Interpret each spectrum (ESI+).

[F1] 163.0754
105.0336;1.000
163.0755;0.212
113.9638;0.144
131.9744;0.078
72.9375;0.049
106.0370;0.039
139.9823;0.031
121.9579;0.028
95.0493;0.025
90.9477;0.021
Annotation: Composition C10H11O2+; not identified further. Eluted at 6.4 min.
Candidates, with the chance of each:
0.30 Benzoylacetone, CC(=O)CC(=O)c1ccccc1 as [M+H]+
0.06 Allyl benzoate, C=CCOC(=O)c1ccccc1 as [M+H]+
0.05 2-hydroxypropyl benzoate, CC(O)COC(=O)c1ccccc1 as [M+H-H2O]+
0.03 3-hydroxypropyl benzoate, O=C(OCCCO)c1ccccc1 as [M+H-H2O]+
0.56 something else
Peak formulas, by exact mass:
163.0755 precursor
105.0336 C7H5O+ loss of C3H6O

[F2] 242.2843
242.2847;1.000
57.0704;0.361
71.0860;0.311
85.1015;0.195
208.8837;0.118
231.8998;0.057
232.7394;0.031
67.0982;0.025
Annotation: Composition C16H36N+; not identified further. Eluted at 2.3 min.
Peak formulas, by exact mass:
242.2847 precursor
85.1015 C6H13+
71.0860 C5H11+
57.0704 C4H9+

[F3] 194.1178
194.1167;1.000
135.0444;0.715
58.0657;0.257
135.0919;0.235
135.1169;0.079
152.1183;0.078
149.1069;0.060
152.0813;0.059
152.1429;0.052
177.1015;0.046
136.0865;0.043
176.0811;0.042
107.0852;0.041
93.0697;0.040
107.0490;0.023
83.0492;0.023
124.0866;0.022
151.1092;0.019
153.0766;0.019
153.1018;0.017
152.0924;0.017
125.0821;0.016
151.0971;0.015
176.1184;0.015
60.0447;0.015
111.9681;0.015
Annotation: Composition C11H16NO2+; not identified further. Eluted at 5.8 min.
Candidates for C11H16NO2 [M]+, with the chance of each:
0.38 (4-carboxyphenyl)methyl-trimethylazanium, C[N+](C)(C)Cc1ccc(C(=O)O)cc1
0.62 something else
Peak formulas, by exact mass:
194.1167 precursor
135.1169 C10H15+ loss of CHNO2
135.0444 C8H7O2+ loss of C3H9N
107.0852 C8H11+ loss of C3H5NO2
93.0697 C7H9+
58.0657 C3H8N+

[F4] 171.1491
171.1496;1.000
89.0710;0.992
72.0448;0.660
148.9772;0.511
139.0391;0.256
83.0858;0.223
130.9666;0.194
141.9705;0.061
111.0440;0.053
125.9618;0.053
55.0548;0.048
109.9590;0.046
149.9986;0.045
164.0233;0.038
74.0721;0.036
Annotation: C9H19N2O+; most likely C9H18N2O as [M+H]+. No structure assigned. Eluted at 7.4 min.
Candidates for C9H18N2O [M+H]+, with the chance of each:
0.30 3-Cyclohexyl-1,1-dimethylurea, CN(C)C(=O)NC1CCCCC1
0.03 N,N,4,4,6-pentamethyl-5,6-dihydro-1,3-oxazin-2-amine, CC1CC(C)(C)N=C(N(C)C)O1
0.67 something else
Peak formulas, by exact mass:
171.1496 precursor
89.0710 C3H9N2O+ loss of C6H10
83.0858 C6H11+ loss of C3H8N2O
72.0448 C3H6NO+ loss of C6H13N
55.0548 C4H7+

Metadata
Mass spectrometer: Q Exactive
Run type: blank
Method: C18 RP-UHPLC Q Exactive positive
Project: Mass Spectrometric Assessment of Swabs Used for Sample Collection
